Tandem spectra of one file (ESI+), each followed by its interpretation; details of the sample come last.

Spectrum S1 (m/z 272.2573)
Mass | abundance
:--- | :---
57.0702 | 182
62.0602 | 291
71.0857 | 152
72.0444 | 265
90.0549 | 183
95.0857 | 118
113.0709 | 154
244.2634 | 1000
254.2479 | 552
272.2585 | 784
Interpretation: C16H34NO2+; most likely C16H33NO2 as [M+H]+. No structure assigned. Retention time: 7.5 min.
Annotated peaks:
272.2585 = precursor
254.2479 = C16H32NO+ (H2O lost)
244.2634 = C15H34NO+ (CO lost)
95.0857 = C7H11+
90.0549 = C3H8NO2+
72.0444 = C3H6NO+
71.0857 = C5H11+
62.0602 = C2H8NO+
57.0702 = C4H9+

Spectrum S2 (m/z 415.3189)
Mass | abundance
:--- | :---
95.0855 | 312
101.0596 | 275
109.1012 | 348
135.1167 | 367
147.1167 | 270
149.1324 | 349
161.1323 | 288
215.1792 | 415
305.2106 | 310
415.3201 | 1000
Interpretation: The ion is C27H43O3+. Class: Steroids and steroid derivatives. Retention time: 7.1 min.
Annotated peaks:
415.3201 = precursor
305.2106 = C19H29O3+
215.1792 = C16H23+
161.1323 = C12H17+
149.1324 = C11H17+
147.1167 = C11H15+
135.1167 = C10H15+
109.1012 = C8H13+
101.0596 = C5H9O2+
95.0855 = C7H11+

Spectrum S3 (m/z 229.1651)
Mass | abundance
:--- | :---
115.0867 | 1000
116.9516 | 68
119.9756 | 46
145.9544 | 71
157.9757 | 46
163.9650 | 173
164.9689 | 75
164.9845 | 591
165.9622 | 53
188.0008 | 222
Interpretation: The ion is C10H21N4O2+. Retention time: 7.2 min.
Annotated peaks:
115.0867 = C5H11N2O+

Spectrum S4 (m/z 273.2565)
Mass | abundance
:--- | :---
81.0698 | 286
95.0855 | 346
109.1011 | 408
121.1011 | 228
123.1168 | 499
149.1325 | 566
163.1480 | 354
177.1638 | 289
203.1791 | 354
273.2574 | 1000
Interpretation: The ion is C20H33+. Retention time: 7.7 min.
Annotated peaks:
273.2574 = precursor
203.1791 = C15H23+ (C5H10 lost)
177.1638 = C13H21+ (C7H12 lost)
163.1480 = C12H19+
149.1325 = C11H17+
123.1168 = C9H15+
121.1011 = C9H13+
109.1011 = C8H13+
95.0855 = C7H11+
81.0698 = C6H9+

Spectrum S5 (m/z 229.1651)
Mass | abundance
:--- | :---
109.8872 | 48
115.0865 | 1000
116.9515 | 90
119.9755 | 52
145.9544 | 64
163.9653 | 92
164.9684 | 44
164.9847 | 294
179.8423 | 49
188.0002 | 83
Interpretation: The ion is C10H21N4O2+. Retention time: 7.8 min.
Annotated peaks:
115.0865 = C5H11N2O+

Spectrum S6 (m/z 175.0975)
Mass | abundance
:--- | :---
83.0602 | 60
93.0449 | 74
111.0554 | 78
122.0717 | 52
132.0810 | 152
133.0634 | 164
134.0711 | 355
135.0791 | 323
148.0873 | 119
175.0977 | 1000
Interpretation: The ion is C9H11N4+. Retention time: 8.3 min.
Annotated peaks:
175.0977 = precursor
148.0873 = C8H10N3+ (HCN lost)
135.0791 = C7H9N3+•
134.0711 = C7H8N3+ (C2H3N lost)
133.0634 = C7H7N3+•
122.0717 = C6H8N3+ (C3H3N lost)
93.0449 = C5H5N2+ (C4H6N2 lost)
83.0602 = C4H7N2+ (C5H4N2 lost)

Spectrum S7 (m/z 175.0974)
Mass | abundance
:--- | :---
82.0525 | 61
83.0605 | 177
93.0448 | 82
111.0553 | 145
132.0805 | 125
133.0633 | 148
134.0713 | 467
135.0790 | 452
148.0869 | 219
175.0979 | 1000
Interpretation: The ion is C9H11N4+. Retention time: 8.4 min.
Annotated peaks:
175.0979 = precursor
148.0869 = C8H10N3+ (HCN lost)
135.0790 = C7H9N3+•
134.0713 = C7H8N3+ (C2H3N lost)
133.0633 = C7H7N3+•
93.0448 = C5H5N2+ (C4H6N2 lost)
83.0605 = C4H7N2+ (C5H4N2 lost)

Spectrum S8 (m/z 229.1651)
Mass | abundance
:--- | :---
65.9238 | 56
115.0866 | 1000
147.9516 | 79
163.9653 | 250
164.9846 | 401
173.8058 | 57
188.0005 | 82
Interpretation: The ion is C10H21N4O2+. Retention time: 8.2 min.
Annotated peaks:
115.0866 = C5H11N2O+

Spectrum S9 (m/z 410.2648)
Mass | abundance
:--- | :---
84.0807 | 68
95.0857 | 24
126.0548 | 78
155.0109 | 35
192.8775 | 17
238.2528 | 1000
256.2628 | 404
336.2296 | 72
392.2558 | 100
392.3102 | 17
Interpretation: Lipid LPE O-14:1 (C19H40NO6P, [M+H]+); chains and positions are not fixed. Retention time: 6.4 min.
Annotated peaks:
392.2558 = C19H39NO5P+ (H2O lost)
336.2296 = C16H35NO4P+ (C3H6O2 lost)
256.2628 = C16H34NO+
238.2528 = C16H32N+
126.0548 = C6H8NO2+
84.0807 = C5H10N+

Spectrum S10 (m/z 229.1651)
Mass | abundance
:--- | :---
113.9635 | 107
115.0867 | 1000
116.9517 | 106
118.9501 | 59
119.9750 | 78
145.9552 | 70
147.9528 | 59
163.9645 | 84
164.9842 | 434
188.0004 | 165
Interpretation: The ion is C10H21N4O2+. Retention time: 7.5 min.
Annotated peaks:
115.0867 = C5H11N2O+

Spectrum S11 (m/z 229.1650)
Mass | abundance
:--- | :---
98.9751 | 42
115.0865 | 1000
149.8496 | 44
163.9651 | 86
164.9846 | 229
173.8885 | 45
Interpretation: The ion is C10H21N4O2+. Retention time: 8.4 min.
Annotated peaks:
115.0865 = C5H11N2O+

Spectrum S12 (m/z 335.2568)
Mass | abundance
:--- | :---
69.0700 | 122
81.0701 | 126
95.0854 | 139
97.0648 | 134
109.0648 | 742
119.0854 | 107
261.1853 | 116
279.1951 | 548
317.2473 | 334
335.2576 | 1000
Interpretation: The ion is C21H35O3+. Retention time: 7.6 min.
Annotated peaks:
335.2576 = precursor
317.2473 = C21H33O2+ (H2O lost)
279.1951 = C17H27O3+ (C4H8 lost)
261.1853 = C17H25O2+ (C4H10O lost)
119.0854 = C9H11+
109.0648 = C7H9O+
97.0648 = C6H9O+
95.0854 = C7H11+
81.0701 = C6H9+
69.0700 = C5H9+

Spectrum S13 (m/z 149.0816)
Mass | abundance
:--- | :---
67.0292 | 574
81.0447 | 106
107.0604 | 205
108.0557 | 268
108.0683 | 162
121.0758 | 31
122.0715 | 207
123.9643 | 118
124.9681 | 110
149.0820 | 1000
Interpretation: The ion is C7H9N4+. Retention time: 8.3 min.
Annotated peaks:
149.0820 = precursor
122.0715 = C6H8N3+ (HCN lost)
108.0683 = C6H8N2+•
108.0557 = C5H6N3+ (C2H3N lost)
107.0604 = C6H7N2+ (CH2N2 lost)
81.0447 = C4H5N2+ (C3H4N2 lost)
67.0292 = C3H3N2+ (C4H6N2 lost)

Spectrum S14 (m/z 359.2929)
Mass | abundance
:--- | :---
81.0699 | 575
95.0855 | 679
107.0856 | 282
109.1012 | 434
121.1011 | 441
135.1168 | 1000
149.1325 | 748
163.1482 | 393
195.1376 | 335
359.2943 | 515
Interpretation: C24H40O3, seen as [M+H-H2O]+. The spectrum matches Lithocholic acid, C1CC(C(C)CCC(=O)O)C2(C)CCC3C(CCC4CC(O)CCC43C)C12 (MSI level 2). Class: Steroids and steroid derivatives. Retention time: 7.2 min.
Annotated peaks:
359.2943 = precursor
195.1376 = C12H19O2+
163.1482 = C12H19+
149.1325 = C11H17+
135.1168 = C10H15+
121.1011 = C9H13+
109.1012 = C8H13+
107.0856 = C8H11+
95.0855 = C7H11+
81.0699 = C6H9+

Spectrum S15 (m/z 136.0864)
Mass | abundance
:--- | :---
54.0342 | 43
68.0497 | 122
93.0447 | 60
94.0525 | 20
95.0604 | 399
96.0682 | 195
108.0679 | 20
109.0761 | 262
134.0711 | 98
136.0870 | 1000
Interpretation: The ion is C7H10N3+. Retention time: 8.5 min.
Annotated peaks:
136.0870 = precursor
109.0761 = C6H9N2+ (HCN lost)
95.0604 = C5H7N2+ (C2H3N lost)
93.0447 = C5H5N2+ (C2H5N lost)
68.0497 = C4H6N+ (C3H4N2 lost)
54.0342 = C3H4N+ (C4H6N2 lost)

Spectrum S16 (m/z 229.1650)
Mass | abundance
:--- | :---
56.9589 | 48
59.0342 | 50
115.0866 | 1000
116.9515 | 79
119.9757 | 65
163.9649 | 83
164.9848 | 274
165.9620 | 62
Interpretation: The ion is C10H21N4O2+. Retention time: 8.1 min.
Annotated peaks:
115.0866 = C5H11N2O+

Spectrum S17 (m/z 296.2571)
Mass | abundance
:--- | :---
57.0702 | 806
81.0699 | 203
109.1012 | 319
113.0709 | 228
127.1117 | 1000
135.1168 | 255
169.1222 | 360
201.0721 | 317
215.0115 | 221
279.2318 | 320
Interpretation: The ion is C18H34NO2+. Retention time: 7.0 min.
Annotated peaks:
279.2318 = C18H31O2+ (NH3 lost)
169.1222 = C10H17O2+
135.1168 = C10H15+
127.1117 = C8H15O+
109.1012 = C8H13+
81.0699 = C6H9+
57.0702 = C4H9+

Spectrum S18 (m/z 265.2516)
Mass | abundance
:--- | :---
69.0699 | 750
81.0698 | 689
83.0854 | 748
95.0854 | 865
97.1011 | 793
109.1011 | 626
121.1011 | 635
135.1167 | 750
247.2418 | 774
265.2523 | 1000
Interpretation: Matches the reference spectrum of FA 18:1: C18H34O2, ion [M+H-H2O]+. The chain is known only by its carbons and double bonds. Belongs to fatty acid. Retention time: 7.7 min.
Annotated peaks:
265.2523 = precursor
247.2418 = C18H31+ (H2O lost)
135.1167 = C10H15+
121.1011 = C9H13+
109.1011 = C8H13+
97.1011 = C7H13+
95.0854 = C7H11+
83.0854 = C6H11+
81.0698 = C6H9+
69.0699 = C5H9+

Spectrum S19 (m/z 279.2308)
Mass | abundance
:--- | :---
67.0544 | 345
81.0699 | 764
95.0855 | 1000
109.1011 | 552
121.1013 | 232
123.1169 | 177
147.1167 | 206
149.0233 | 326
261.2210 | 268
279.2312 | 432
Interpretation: The ion is C18H31O2+. Class: Fatty Acyls. Retention time: 7.5 min.
Annotated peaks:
279.2312 = precursor
261.2210 = C18H29O+ (H2O lost)
147.1167 = C11H15+
123.1169 = C9H15+
121.1013 = C9H13+
109.1011 = C8H13+
95.0855 = C7H11+
81.0699 = C6H9+
67.0544 = C5H7+

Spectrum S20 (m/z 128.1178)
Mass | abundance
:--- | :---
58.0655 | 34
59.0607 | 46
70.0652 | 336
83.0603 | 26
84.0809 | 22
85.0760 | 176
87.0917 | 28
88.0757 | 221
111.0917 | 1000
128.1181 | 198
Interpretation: The ion is C6H14N3+. Retention time: 8.4 min.
Ranked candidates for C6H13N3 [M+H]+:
(2-methyl-1,4,5,6-tetrahydropyrimidin-6-yl)methanamine, CC1=NCCC(CN)N1 12%
3-(3-aminopropylamino)propanenitrile, N#CCCNCCCN 6%
other 82%
Annotated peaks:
128.1181 = precursor
111.0917 = C6H11N2+ (NH3 lost)
85.0760 = C4H9N2+ (C2H5N lost)
70.0652 = C4H8N+ (C2H6N2 lost)
59.0607 = C2H7N2+ (C4H7N lost)

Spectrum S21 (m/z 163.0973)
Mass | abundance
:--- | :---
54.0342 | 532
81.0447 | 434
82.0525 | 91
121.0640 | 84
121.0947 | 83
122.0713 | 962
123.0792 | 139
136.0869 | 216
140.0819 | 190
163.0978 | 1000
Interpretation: The ion is C8H11N4+. Retention time: 8.5 min.
Annotated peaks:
163.0978 = precursor
136.0869 = C7H10N3+ (HCN lost)
123.0792 = C6H9N3+•
122.0713 = C6H8N3+ (C2H3N lost)
81.0447 = C4H5N2+ (C4H6N2 lost)
54.0342 = C3H4N+

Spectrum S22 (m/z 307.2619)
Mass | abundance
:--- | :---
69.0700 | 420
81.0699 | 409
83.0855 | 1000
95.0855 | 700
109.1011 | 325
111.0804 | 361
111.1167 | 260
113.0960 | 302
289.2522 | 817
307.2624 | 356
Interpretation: C20H35O2+; most likely C20H34O2 as [M+H]+. No structure assigned. Retention time: 8.0 min.
Annotated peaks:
307.2624 = precursor
289.2522 = C20H33O+ (H2O lost)
113.0960 = C7H13O+
111.1167 = C8H15+
111.0804 = C7H11O+
109.1011 = C8H13+
95.0855 = C7H11+
83.0855 = C6H11+
81.0699 = C6H9+
69.0700 = C5H9+

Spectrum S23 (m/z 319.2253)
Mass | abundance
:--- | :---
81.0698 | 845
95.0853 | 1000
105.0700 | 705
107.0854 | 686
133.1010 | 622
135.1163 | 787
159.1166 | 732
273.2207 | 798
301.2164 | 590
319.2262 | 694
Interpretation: The ion is C20H31O3+. Retention time: 7.8 min.
Annotated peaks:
319.2262 = precursor
301.2164 = C20H29O2+ (H2O lost)
273.2207 = C19H29O+ (CH2O2 lost)
159.1166 = C12H15+
135.1163 = C10H15+
133.1010 = C10H13+
107.0854 = C8H11+
105.0700 = C8H9+
95.0853 = C7H11+
81.0698 = C6H9+

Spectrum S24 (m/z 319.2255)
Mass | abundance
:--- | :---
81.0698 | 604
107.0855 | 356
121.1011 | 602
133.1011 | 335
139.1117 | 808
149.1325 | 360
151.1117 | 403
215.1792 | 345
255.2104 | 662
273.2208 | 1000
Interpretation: The ion is C20H31O3+. Class: Prenol lipids. Retention time: 6.4 min.
Annotated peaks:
273.2208 = C19H29O+ (CH2O2 lost)
255.2104 = C19H27+ (CH2O2 + H2O lost)
215.1792 = C16H23+
151.1117 = C10H15O+
149.1325 = C11H17+
139.1117 = C9H15O+
133.1011 = C10H13+
121.1011 = C9H13+
107.0855 = C8H11+
81.0698 = C6H9+

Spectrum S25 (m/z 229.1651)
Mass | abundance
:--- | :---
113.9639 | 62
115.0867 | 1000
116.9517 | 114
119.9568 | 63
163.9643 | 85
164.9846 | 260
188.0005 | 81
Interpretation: The ion is C10H21N4O2+. Retention time: 8.3 min.
Annotated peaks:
115.0867 = C5H11N2O+

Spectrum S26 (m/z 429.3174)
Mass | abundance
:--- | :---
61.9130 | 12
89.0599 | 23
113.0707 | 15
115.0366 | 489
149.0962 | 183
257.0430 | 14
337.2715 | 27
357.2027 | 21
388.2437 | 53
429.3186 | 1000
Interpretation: C22H46NaO6+; most likely C22H46O6 as [M+Na]+. No structure assigned. Retention time: 7.7 min.
Annotated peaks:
429.3186 = precursor
337.2715 = C19H38NaO3+ (C3H8O3 lost)
149.0962 = C10H13O+
115.0366 = C3H8NaO3+

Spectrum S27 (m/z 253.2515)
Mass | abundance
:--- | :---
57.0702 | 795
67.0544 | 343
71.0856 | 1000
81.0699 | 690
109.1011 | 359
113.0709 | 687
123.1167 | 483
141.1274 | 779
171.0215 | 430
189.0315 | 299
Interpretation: The ion is C17H33O+. Retention time: 7.9 min.
Annotated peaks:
141.1274 = C9H17O+
123.1167 = C9H15+
109.1011 = C8H13+
81.0699 = C6H9+
71.0856 = C5H11+
67.0544 = C5H7+
57.0702 = C4H9+

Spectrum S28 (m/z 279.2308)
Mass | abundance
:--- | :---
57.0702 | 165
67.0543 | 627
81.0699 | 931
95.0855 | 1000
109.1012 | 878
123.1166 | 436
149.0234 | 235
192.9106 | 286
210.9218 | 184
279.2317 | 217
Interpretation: The ion is C18H31O2+. Class: Fatty Acyls. Retention time: 6.9 min.
Annotated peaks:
279.2317 = precursor
123.1166 = C9H15+
109.1012 = C8H13+
95.0855 = C7H11+
81.0699 = C6H9+
67.0543 = C5H7+
57.0702 = C4H9+

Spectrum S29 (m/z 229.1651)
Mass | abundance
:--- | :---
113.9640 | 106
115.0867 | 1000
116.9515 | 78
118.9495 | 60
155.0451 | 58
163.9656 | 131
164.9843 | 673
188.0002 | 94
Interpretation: The ion is C10H21N4O2+. Retention time: 7.0 min.
Annotated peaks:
115.0867 = C5H11N2O+

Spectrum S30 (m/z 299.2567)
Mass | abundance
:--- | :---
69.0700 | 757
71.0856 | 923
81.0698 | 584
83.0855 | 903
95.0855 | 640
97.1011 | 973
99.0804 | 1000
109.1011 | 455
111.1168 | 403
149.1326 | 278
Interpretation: The ion is C18H35O3+. Class: Fatty Acyls. Retention time: 7.8 min.
Annotated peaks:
149.1326 = C11H17+
111.1168 = C8H15+
109.1011 = C8H13+
99.0804 = C6H11O+
97.1011 = C7H13+
95.0855 = C7H11+
83.0855 = C6H11+
81.0698 = C6H9+
71.0856 = C5H11+
69.0700 = C5H9+

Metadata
Species: Mandrillus sphinx
Acquired on: Q Exactive
Preparation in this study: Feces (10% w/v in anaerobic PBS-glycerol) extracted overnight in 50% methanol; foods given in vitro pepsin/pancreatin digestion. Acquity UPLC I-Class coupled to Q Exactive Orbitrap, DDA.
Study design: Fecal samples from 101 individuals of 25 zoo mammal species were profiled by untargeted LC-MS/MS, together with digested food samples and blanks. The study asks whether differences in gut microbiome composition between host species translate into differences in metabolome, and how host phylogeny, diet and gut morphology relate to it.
Extract: 50% methanol
Material: feces
Method: LC-MS/MS, Q Exactive, DDA
Title: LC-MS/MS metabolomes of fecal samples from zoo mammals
Tags: Feces
